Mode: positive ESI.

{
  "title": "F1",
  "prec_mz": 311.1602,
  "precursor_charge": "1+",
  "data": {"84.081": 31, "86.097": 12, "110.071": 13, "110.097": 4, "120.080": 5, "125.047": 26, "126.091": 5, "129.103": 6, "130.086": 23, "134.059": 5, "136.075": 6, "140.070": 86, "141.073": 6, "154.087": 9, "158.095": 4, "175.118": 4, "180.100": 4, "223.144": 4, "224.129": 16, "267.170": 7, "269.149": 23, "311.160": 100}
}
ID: C15H23N2O5+; most likely C15H22N2O5 as [M+H]+. No structure assigned. Likely class: Carboxylic acids and derivatives. Confidence 0.93. Retention 2.7 min.
Candidates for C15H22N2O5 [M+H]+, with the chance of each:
COc1cn(CCCCC(NC(C)=O)C(=O)O)c(C)cc1=O (in silico): 0.07
CCc1c(O)c(=O)ccn1CCCCC(NC(C)=O)C(=O)O (in silico): 0.03
none of these: 0.90
Peaks:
m/z 311.160 C15H23N2O5+ (precursor)
m/z 269.149 C13H21N2O4+ loss of C2H2O
m/z 267.170 C14H23N2O3+ loss of CO2
m/z 224.129 C12H18NO3+ loss of C3H5NO2
m/z 223.144 C12H19N2O2+ loss of C3H4O3
m/z 180.100 C10H14NO2+
m/z 158.095 C11H12N+
m/z 154.087 C8H12NO2+
m/z 140.070 C7H10NO2+
m/z 136.075 C8H10NO+
m/z 134.059 C8H8NO+
m/z 130.086 C6H12NO2+
m/z 129.103 C6H13N2O+
m/z 126.091 C7H12NO+
m/z 120.080 C8H10N+
m/z 110.097 C7H12N+
m/z 86.097 C5H12N+
m/z 84.081 C5H10N+

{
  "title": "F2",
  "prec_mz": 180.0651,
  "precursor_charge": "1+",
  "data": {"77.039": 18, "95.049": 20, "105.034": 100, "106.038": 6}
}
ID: Ion formula C9H10NO3+; adduct and structure open. Likely class: Benzene and substituted derivatives. Confidence 1.00. Retention 2.8 min.
Peaks:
m/z 105.034 C7H5O+ loss of C2H5NO2
m/z 95.049 C6H7O+ loss of C3H3NO2
m/z 77.039 C6H5+

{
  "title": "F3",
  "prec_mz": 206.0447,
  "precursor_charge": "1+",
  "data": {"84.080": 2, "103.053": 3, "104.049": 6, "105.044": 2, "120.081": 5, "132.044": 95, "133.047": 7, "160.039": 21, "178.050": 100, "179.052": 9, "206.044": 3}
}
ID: Neutral formula C10H7NO4 ([M+H]+); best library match xanthurenic acid, SMILES O=C(O)c1cc(O)c2cccc(O)c2n1. (Organoheterocyclic compounds / Quinolines and derivatives). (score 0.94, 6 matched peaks). Retention 2.6 min.
Peaks:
m/z 206.044 C10H8NO4+ (precursor)
m/z 178.050 C9H8NO3+ loss of CO
m/z 160.039 C9H6NO2+ loss of CH2O2
m/z 132.044 C8H6NO+ loss of C2H2O3
m/z 104.049 C7H6N+

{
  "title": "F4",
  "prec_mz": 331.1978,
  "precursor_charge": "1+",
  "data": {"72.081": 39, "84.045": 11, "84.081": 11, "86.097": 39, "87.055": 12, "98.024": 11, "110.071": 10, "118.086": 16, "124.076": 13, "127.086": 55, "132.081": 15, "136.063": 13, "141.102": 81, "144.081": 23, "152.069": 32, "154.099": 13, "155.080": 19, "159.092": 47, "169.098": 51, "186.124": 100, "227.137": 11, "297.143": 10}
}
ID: C14H27N4O5+; most likely C14H26N4O5 as [M+H]+. No structure assigned. Confidence 0.96. Retention 2.5 min.
Candidates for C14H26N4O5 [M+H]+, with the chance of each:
Asn-Val-Val, CC(C)C(NC(=O)C(NC(=O)C(N)CC(N)=O)C(C)C)C(=O)O: 0.58
none of these: 0.42
Peaks:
m/z 227.137 C11H19N2O3+
m/z 186.124 C8H16N3O2+
m/z 169.098 C8H13N2O2+
m/z 159.092 C10H11N2+
m/z 155.080 C7H11N2O2+
m/z 152.069 C8H10NO2+
m/z 144.081 C10H10N+
m/z 141.102 C7H13N2O+
m/z 132.081 C9H10N+
m/z 127.086 C6H11N2O+
m/z 124.076 C7H10NO+
m/z 118.086 C5H12NO2+
m/z 110.071 C5H8N3+
m/z 98.024 C4H4NO2+
m/z 87.055 C3H7N2O+
m/z 86.097 C5H12N+
m/z 84.081 C5H10N+
m/z 84.045 C4H6NO+
m/z 72.081 C4H10N+

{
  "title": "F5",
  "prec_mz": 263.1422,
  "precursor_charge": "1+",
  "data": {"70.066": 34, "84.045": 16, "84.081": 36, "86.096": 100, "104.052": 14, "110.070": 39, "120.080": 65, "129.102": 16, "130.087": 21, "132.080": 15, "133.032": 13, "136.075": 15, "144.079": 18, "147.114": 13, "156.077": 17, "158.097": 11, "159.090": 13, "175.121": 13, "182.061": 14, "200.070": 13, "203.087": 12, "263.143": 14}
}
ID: C11H23N2O3S+; most likely C11H22N2O3S as [M+H]+. No structure assigned. Likely class: Carboxylic acids and derivatives. Confidence 0.93. Retention 2.7 min.
Peaks:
m/z 263.143 C11H23N2O3S+ (precursor)
m/z 175.121 C11H15N2+ loss of H8O3S
m/z 158.097 C11H12N+
m/z 144.079 C10H10N+
m/z 136.075 C8H10NO+
m/z 133.032 C5H9O2S+
m/z 132.080 C9H10N+
m/z 130.087 C6H12NO2+
m/z 129.102 C6H13N2O+
m/z 120.080 C8H10N+
m/z 104.052 C4H10NS+
m/z 86.096 C5H12N+
m/z 84.081 C5H10N+
m/z 84.045 C4H6NO+
m/z 70.066 C4H8N+

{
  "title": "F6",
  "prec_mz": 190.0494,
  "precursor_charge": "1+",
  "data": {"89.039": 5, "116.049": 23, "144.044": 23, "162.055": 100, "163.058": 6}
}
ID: [M+H]+, C10H7NO3, O=C(O)c1cc(O)c2ccccc2n1, Kynurenic acid [level 2] The isomer 1-oxo-1,2-dihydroisoquinoline-3-carboxylic acid (O=C(O)c1cc2ccccc2c(=O)[nH]1) fits about as well. Class: Organoheterocyclic compounds / Quinolines and derivatives. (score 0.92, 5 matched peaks). Retention 2.8 min.
Peaks:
m/z 162.055 C9H8NO2+ loss of CO
m/z 144.044 C9H6NO+ loss of CH2O2
m/z 116.049 C8H6N+ loss of C2H2O3
m/z 89.039 C7H5+

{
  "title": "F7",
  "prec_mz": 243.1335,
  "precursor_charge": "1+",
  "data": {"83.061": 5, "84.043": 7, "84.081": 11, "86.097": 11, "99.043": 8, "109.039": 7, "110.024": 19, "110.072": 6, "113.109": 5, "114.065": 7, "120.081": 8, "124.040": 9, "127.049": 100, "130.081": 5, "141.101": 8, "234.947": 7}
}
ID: C11H19N2O4+; most likely C11H18N2O4 as [M+H]+. No structure assigned. Confidence 0.92. Retention 1.2 min.
Peaks:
m/z 141.101 C7H13N2O+
m/z 127.049 C5H7N2O2+
m/z 120.081 C8H10N+
m/z 110.024 C5H4NO2+
m/z 109.039 C5H5N2O+
m/z 99.043 C5H7O2+
m/z 86.097 C5H12N+
m/z 84.081 C5H10N+
m/z 84.043 C4H6NO+
m/z 83.061 C4H7N2+

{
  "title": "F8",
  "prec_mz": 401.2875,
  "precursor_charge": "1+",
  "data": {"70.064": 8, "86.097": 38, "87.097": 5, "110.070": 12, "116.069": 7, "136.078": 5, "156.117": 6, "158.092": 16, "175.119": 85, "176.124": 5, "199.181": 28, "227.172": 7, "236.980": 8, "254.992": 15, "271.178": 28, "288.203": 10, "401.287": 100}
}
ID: [M+H]+ of C18H36N6O4: isoleucylleucylarginine, CCC(C)C(N)C(=O)NC(CC(C)C)C(=O)NC(CCCN=C(N)N)C(=O)O, or an isomer much like it. Likely class: Polypeptides. Confidence 0.93. Retention 1.9 min.
Candidates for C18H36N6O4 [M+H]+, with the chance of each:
leucylleucylarginine, CC(C)CC(N)C(=O)NC(CC(C)C)C(=O)NC(CCCN=C(N)N)C(=O)O: 0.30
isoleucylleucylarginine, CCC(C)C(N)C(=O)NC(CC(C)C)C(=O)NC(CCCN=C(N)N)C(=O)O: 0.04
leucylisoleucylarginine, CCC(C)C(NC(=O)C(N)CC(C)C)C(=O)NC(CCCN=C(N)N)C(=O)O: 0.03
none of these: 0.63
Peaks:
m/z 401.287 C18H37N6O4+ (precursor)
m/z 288.203 C12H26N5O3+
m/z 199.181 C11H23N2O+
m/z 175.119 C6H15N4O2+
m/z 158.092 C6H12N3O2+
m/z 116.069 C5H10NO2+
m/z 86.097 C5H12N+
m/z 70.064 C4H8N+

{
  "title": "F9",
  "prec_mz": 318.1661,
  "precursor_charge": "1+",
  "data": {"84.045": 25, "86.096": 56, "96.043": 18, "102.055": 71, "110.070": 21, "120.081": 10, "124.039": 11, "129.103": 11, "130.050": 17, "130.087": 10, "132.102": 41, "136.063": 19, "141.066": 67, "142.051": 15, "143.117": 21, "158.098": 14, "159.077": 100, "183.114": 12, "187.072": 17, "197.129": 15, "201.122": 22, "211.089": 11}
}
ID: C13H24N3O6+; most likely C13H23N3O6 as [M+H]+. No structure assigned. Likely class: Carboxylic acids and derivatives. Confidence 0.97. Retention 2.4 min.
Candidates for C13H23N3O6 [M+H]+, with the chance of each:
Gly-Glu-Leu, CC(C)CC(NC(=O)C(CCC(=O)O)NC(=O)CN)C(=O)O: 0.12
Gly-Glu-Ile, CCC(C)C(NC(=O)C(CCC(=O)O)NC(=O)CN)C(=O)O: 0.08
none of these: 0.80
Peaks:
m/z 201.122 C9H17N2O3+
m/z 197.129 C10H17N2O2+
m/z 187.072 C7H11N2O4+
m/z 183.114 C9H15N2O2+
m/z 159.077 C6H11N2O3+
m/z 143.117 C7H15N2O+
m/z 141.066 C6H9N2O2+
m/z 132.102 C6H14NO2+
m/z 130.087 C6H12NO2+
m/z 130.050 C5H8NO3+
m/z 124.039 C6H6NO2+
m/z 120.081 C8H10N+
m/z 110.070 C5H8N3+
m/z 102.055 C4H8NO2+
m/z 96.043 C5H6NO+
m/z 86.096 C5H12N+
m/z 84.045 C4H6NO+

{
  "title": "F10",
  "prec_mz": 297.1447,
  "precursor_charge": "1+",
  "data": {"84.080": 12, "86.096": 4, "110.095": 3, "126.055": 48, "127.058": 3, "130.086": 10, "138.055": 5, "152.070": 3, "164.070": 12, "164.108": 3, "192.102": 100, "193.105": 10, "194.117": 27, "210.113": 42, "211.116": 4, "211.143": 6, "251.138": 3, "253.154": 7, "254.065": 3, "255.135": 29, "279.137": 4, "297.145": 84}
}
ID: C14H21N2O5+; most likely C14H20N2O5 as [M+H]+. No structure assigned. Likely class: Carboxylic acids and derivatives. Confidence 0.96. Retention 2.3 min.
Candidates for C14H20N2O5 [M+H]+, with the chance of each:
CC(=O)NC(CCCCn1cc(O)c(=O)cc1C)C(=O)O (in silico): 0.07
CC(=O)NC(CCCCn1ccc(=O)c(O)c1C)C(=O)O (in silico): 0.05
CC(=O)NC(CCCCNCC(=O)c1ccco1)C(=O)O (in silico): 0.04
none of these: 0.84
Peaks:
m/z 297.145 C14H21N2O5+ (precursor)
m/z 255.135 C12H19N2O4+ loss of C2H2O
m/z 253.154 C13H21N2O3+ loss of CO2
m/z 211.143 C11H19N2O2+ loss of C3H2O3
m/z 210.113 C11H16NO3+ loss of C3H5NO2
m/z 194.117 C11H16NO2+
m/z 192.102 C11H14NO2+
m/z 164.070 C9H10NO2+
m/z 138.055 C7H8NO2+
m/z 130.086 C6H12NO2+
m/z 126.055 C6H8NO2+
m/z 84.080 C5H10N+

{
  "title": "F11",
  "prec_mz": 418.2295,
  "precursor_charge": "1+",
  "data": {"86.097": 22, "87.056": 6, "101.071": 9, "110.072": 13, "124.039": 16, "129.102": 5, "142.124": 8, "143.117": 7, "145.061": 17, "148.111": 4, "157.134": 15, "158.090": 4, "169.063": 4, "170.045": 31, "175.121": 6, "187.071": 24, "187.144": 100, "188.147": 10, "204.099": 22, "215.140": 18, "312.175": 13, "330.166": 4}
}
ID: C17H32N5O7+; most likely C17H31N5O7 as [M+H]+. No structure assigned. Likely class: Polypeptides. Confidence 0.96. Retention 2.6 min.
Candidates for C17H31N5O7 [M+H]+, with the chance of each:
CC(C)CC(NC(=O)C(N)C(C)O)C(=O)NC(CC(N)=O)C(=O)NC(C)C(=O)O (in silico): 0.10
CCC(C)C(NC(=O)C(N)C(C)O)C(=O)NC(CC(N)=O)C(=O)NC(C)C(=O)O (in silico): 0.04
none of these: 0.86
Peaks:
m/z 330.166 C14H24N3O6+ loss of C3H8N2O
m/z 312.175 C11H26N3O7+
m/z 215.140 C10H19N2O3+
m/z 187.144 C9H19N2O2+
m/z 187.071 C7H11N2O4+
m/z 157.134 C8H17N2O+
m/z 145.061 C5H9N2O3+
m/z 143.117 C7H15N2O+
m/z 129.102 C6H13N2O+
m/z 124.039 C6H6NO2+
m/z 110.072 C5H8N3+
m/z 101.071 C4H9N2O+
m/z 87.056 C3H7N2O+
m/z 86.097 C5H12N+

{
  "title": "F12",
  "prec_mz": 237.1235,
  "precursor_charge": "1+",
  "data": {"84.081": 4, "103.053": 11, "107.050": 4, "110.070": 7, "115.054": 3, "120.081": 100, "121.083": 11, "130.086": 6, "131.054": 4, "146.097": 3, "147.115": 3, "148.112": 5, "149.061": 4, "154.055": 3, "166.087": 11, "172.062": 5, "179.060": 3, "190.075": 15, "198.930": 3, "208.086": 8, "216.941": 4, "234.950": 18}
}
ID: C12H17N2O3+; most likely C12H16N2O3 as [M+H]+. No structure assigned. Likely class: Carboxylic acids and derivatives. Confidence 0.94. Retention 2.2 min.
Peaks:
m/z 166.087 C9H12NO2+ loss of C3H5NO
m/z 148.112 C10H14N+ loss of C2H3NO3
m/z 130.086 C6H12NO2+
m/z 120.081 C8H10N+
m/z 107.050 C7H7O+
m/z 103.053 C8H7+
m/z 84.081 C5H10N+

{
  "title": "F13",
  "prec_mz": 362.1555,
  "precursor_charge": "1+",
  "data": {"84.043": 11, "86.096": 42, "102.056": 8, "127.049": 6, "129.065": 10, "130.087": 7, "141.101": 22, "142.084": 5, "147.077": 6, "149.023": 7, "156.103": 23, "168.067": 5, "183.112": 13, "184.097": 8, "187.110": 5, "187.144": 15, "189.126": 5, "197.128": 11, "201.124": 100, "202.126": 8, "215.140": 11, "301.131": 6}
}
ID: C14H24N3O8+; most likely C14H23N3O8 as [M+H]+. No structure assigned. Likely class: Polypeptides. Confidence 0.95. Retention 1.2 min.
Peaks:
m/z 201.124 C9H17N2O3+
m/z 197.128 C10H17N2O2+
m/z 189.126 C13H17O+
m/z 187.144 C9H19N2O2+
m/z 184.097 C9H14NO3+
m/z 183.112 C9H15N2O2+
m/z 149.023 C8H5O3+
m/z 147.077 C5H11N2O3+
m/z 141.101 C7H13N2O+
m/z 130.087 C6H12NO2+
m/z 129.065 C5H9N2O2+
m/z 127.049 C5H7N2O2+
m/z 86.096 C5H12N+
m/z 84.043 C4H6NO+

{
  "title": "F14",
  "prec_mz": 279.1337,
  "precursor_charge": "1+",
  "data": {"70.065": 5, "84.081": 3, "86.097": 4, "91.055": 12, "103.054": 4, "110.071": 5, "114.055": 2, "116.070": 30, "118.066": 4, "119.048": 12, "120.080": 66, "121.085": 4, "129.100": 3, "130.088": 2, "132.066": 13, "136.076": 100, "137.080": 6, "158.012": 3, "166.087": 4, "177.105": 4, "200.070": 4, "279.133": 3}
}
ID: Level 3: C14H18N2O4 | [M+H]+ | tyrosyl-proline or isomer | NC(Cc1ccc(O)cc1)C(=O)N1CCCC1C(=O)O. Class: Organic acids and derivatives / Carboxylic acids and derivatives. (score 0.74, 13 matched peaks). Retention 2.4 min.
Peaks:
m/z 279.133 C14H19N2O4+ (precursor)
m/z 166.087 C9H12NO2+
m/z 136.076 C8H10NO+
m/z 132.066 C5H10NO3+
m/z 120.080 C8H10N+
m/z 119.048 C8H7O+
m/z 116.070 C5H10NO2+
m/z 114.055 C5H8NO2+
m/z 91.055 C7H7+
m/z 86.097 C5H12N+
m/z 84.081 C5H10N+
m/z 70.065 C4H8N+

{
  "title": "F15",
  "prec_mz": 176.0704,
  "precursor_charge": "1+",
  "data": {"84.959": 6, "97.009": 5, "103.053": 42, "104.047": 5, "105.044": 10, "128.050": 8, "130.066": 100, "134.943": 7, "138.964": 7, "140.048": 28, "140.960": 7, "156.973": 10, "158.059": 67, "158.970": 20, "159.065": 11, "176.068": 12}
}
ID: C10H10NO2+; most likely C10H9NO2 as [M+H]+. No structure assigned. Likely class: Quinolines and derivatives. Confidence 0.95. Retention 2.1 min.
Candidates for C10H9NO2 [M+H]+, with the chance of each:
4-hydroxy-3-methyl-1H-quinolin-2-one, Cc1c(O)c2ccccc2[nH]c1=O: 0.16
none of these: 0.84
Peaks:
m/z 158.059 C10H8NO+ loss of H2O
m/z 140.048 C10H6N+ loss of 2 H2O
m/z 130.066 C9H8N+ loss of CH2O2
m/z 128.050 C9H6N+ loss of CH4O2
m/z 103.053 C8H7+ loss of C2H3NO2

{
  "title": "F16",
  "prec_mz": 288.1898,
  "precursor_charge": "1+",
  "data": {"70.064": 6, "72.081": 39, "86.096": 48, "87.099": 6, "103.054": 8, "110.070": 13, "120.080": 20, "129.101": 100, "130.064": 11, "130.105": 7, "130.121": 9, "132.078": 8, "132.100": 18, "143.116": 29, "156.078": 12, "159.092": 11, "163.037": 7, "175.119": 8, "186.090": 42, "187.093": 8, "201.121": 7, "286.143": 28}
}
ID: C13H26N3O4+; most likely C13H25N3O4 as [M+H]+. No structure assigned. Confidence 0.95. Retention 3.1 min.
Peaks:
m/z 159.092 C10H11N2+
m/z 143.116 C7H15N2O+
m/z 130.064 C9H8N+
m/z 129.101 C6H13N2O+
m/z 120.080 C8H10N+
m/z 110.070 C5H8N3+
m/z 103.054 C8H7+
m/z 86.096 C5H12N+
m/z 72.081 C4H10N+
m/z 70.064 C4H8N+

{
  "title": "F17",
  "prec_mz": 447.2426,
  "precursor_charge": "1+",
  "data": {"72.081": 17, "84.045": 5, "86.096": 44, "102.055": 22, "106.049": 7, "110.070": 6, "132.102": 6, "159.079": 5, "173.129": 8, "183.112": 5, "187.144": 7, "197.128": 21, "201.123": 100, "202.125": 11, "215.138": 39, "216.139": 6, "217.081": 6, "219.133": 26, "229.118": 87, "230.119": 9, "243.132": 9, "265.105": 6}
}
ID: C19H35N4O8+; most likely C19H34N4O8 as [M+H]+. No structure assigned. Likely class: Polypeptides. Confidence 0.96. Retention 2.8 min.
Candidates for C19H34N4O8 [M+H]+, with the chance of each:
CC(C)CC(NC(=O)C(CCC(=O)O)NC(=O)C(N)C(C)C)C(=O)NC(CO)C(=O)O (in silico): 0.12
CCC(C)C(NC(=O)C(CCC(=O)O)NC(=O)C(N)C(C)C)C(=O)NC(CO)C(=O)O (in silico): 0.05
none of these: 0.83
Peaks:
m/z 243.132 C11H19N2O4+
m/z 229.118 C10H17N2O4+
m/z 219.133 C9H19N2O4+
m/z 217.081 C8H13N2O5+
m/z 215.138 C10H19N2O3+
m/z 201.123 C9H17N2O3+
m/z 197.128 C10H17N2O2+
m/z 187.144 C9H19N2O2+
m/z 183.112 C9H15N2O2+
m/z 173.129 C8H17N2O2+
m/z 132.102 C6H14NO2+
m/z 110.070 C5H8N3+
m/z 106.049 C3H8NO3+
m/z 102.055 C4H8NO2+
m/z 86.096 C5H12N+
m/z 84.045 C4H6NO+
m/z 72.081 C4H10N+

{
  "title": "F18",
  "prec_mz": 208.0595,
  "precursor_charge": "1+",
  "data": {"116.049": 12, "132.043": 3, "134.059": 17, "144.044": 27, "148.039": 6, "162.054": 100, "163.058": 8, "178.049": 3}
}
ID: C10H10NO4+; most likely C10H9NO4 as [M+H]+. No structure assigned. Likely class: Indoles and derivatives. Confidence 1.00. Retention 2.9 min.
Candidates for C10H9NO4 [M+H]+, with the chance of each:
2-(7-hydroxy-2-oxo-1,3-dihydroindol-3-yl)acetic acid, O=C(O)CC1C(=O)Nc2c(O)cccc21: 0.14
2-(6-hydroxy-2-oxo-1,3-dihydroindol-3-yl)acetic acid, O=C(O)CC1C(=O)Nc2cc(O)ccc21: 0.05
2-(5-hydroxy-2-oxo-1,3-dihydroindol-3-yl)acetic acid, O=C(O)CC1C(=O)Nc2ccc(O)cc21 (in silico): 0.03
none of these: 0.78
Peaks:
m/z 162.054 C9H8NO2+ loss of CH2O2
m/z 148.039 C8H6NO2+ loss of C2H4O2
m/z 144.044 C9H6NO+ loss of CH2O2 + H2O
m/z 134.059 C8H8NO+ loss of C2H2O3
m/z 116.049 C8H6N+ loss of C2H4O4

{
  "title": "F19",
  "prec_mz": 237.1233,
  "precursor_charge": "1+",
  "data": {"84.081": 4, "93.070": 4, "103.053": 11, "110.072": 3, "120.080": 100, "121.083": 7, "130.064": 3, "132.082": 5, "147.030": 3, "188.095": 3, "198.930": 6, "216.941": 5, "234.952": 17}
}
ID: C12H17N2O3+; most likely C12H16N2O3 as [M+H]+. No structure assigned. Likely class: Carboxylic acids and derivatives. Confidence 0.98. Retention 1.6 min.
Peaks:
m/z 120.080 C8H10N+
m/z 103.053 C8H7+
m/z 93.070 C7H9+
m/z 84.081 C5H10N+

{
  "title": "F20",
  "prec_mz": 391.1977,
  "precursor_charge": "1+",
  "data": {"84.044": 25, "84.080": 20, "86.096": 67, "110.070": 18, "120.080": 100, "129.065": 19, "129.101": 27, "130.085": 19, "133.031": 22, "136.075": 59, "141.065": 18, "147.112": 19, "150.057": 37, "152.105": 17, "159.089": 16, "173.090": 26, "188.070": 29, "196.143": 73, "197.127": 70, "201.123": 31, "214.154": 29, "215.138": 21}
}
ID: C16H31N4O5S+; most likely C16H30N4O5S as [M+H]+. No structure assigned. Confidence 0.97. Retention 3.1 min.
Peaks:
m/z 215.138 C10H19N2O3+
m/z 214.154 C10H20N3O2+
m/z 201.123 C9H17N2O3+
m/z 197.127 C10H17N2O2+
m/z 196.143 C10H18N3O+
m/z 188.070 C11H10NO2+
m/z 150.057 C5H12NO2S+
m/z 147.112 C6H15N2O2+
m/z 141.065 C6H9N2O2+
m/z 136.075 C8H10NO+
m/z 133.031 C5H9O2S+
m/z 130.085 C6H12NO2+
m/z 129.101 C6H13N2O+
m/z 129.065 C5H9N2O2+
m/z 120.080 C8H10N+
m/z 110.070 C5H8N3+
m/z 86.096 C5H12N+
m/z 84.080 C5H10N+
m/z 84.044 C4H6NO+

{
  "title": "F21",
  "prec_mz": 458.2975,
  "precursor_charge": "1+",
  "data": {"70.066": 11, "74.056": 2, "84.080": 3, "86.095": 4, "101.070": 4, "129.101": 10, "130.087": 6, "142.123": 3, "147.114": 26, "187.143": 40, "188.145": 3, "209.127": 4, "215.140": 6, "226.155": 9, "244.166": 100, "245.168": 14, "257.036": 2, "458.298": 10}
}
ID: Ion formula C21H40N5O6+; adduct and structure open. Likely class: Polypeptides. Confidence 0.99. Retention 1.9 min.
Peaks:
m/z 458.298 C21H40N5O6+ (precursor)
m/z 244.166 C11H22N3O3+
m/z 226.155 C11H20N3O2+
m/z 187.143 C9H19N2O2+
m/z 147.114 C6H15N2O2+
m/z 130.087 C6H12NO2+
m/z 129.101 C6H13N2O+
m/z 86.095 C5H12N+
m/z 70.066 C4H8N+

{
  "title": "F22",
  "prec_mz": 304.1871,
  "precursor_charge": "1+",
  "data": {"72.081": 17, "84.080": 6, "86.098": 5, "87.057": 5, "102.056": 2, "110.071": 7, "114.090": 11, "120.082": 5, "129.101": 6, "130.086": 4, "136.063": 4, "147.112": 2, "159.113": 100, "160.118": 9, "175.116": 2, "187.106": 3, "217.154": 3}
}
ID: C13H26N3O5+; most likely C13H25N3O5 as [M+H]+. No structure assigned. Confidence 0.94. Retention 2.5 min.
Candidates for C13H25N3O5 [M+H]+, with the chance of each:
Ser-Val-Val, CC(C)C(NC(=O)C(NC(=O)C(N)CO)C(C)C)C(=O)O: 0.38
none of these: 0.62
Peaks:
m/z 159.113 C7H15N2O2+
m/z 129.101 C6H13N2O+
m/z 114.090 C6H12NO+
m/z 110.071 C5H8N3+
m/z 84.080 C5H10N+
m/z 72.081 C4H10N+

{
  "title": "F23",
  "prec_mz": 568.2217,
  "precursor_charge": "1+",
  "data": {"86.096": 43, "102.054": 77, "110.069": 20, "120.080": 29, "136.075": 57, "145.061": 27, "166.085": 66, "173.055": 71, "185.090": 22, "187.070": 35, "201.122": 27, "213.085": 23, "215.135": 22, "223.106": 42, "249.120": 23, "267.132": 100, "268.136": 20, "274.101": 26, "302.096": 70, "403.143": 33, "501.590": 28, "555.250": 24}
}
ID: C24H34N5O11+; most likely C24H33N5O11 as [M+H]+. No structure assigned. Likely class: Polypeptides. Confidence 0.95. Retention 3.0 min.
Candidates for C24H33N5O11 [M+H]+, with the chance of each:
CC(O)C(NC(=O)C(CCC(=O)O)NC(=O)CNC(=O)C(N)CC(=O)O)C(=O)NC(Cc1ccccc1)C(=O)O (in silico): 0.14
none of these: 0.86
Peaks:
m/z 403.143 C15H23N4O9+
m/z 274.101 C10H16N3O6+
m/z 223.106 C11H15N2O3+
m/z 201.122 C9H17N2O3+
m/z 187.070 C7H11N2O4+
m/z 173.055 C6H9N2O4+
m/z 166.085 C9H12NO2+
m/z 145.061 C5H9N2O3+
m/z 136.075 C8H10NO+
m/z 120.080 C8H10N+
m/z 102.054 C4H8NO2+
m/z 86.096 C5H12N+

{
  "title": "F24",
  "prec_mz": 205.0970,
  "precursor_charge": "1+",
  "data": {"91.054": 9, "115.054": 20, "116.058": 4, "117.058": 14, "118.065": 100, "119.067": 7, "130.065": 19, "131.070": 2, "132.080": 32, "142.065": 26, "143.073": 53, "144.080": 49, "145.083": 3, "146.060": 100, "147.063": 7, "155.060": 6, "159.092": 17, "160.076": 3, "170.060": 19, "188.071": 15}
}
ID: Neutral formula C11H12N2O2 ([M+H]+); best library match Tryptophan, SMILES NC(Cc1c[nH]c2ccccc12)C(=O)O. Class: Organoheterocyclic compounds > Indoles and derivatives. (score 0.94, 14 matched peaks). Retention 2.2 min.
Peaks:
m/z 188.071 C11H10NO2+ loss of NH3
m/z 170.060 C11H8NO+ loss of H2O + NH3
m/z 159.092 C10H11N2+ tryptophan immonium
m/z 146.060 C9H8NO+ loss of C2H5NO
m/z 144.080 C10H10N+ loss of CH3NO2
m/z 142.065 C10H8N+ loss of CH5NO2
m/z 132.080 C9H10N+ from *Cc1c[nH]c2ccccc12
m/z 130.065 C9H8N+ indolylmethyl (quinolinium)
m/z 118.065 C8H8N+ from *c1c[nH]c2ccccc12
m/z 115.054 C9H7+ loss of C2H6N2O2
m/z 91.054 C7H7+

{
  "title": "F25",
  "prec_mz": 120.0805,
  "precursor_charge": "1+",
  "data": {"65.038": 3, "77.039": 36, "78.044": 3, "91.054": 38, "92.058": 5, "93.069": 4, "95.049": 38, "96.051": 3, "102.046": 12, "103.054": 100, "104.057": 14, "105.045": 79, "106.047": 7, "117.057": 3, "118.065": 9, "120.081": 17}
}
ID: Ion formula C8H10N+; adduct and structure open. Confidence 1.00. Retention 1.0 min.
Peaks:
m/z 120.081 C8H10N+ (precursor)
m/z 103.054 C8H7+ loss of NH3
m/z 91.054 C7H7+ loss of CH3N
m/z 77.039 C6H5+ loss of C2H5N

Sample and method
Source: Mus musculus
Mass spectrometer: maXis
Preparation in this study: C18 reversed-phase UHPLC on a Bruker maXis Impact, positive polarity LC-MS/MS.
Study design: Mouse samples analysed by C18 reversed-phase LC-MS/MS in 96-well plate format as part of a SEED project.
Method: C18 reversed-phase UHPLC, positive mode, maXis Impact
Dataset: SEED - select analysis files
Accession: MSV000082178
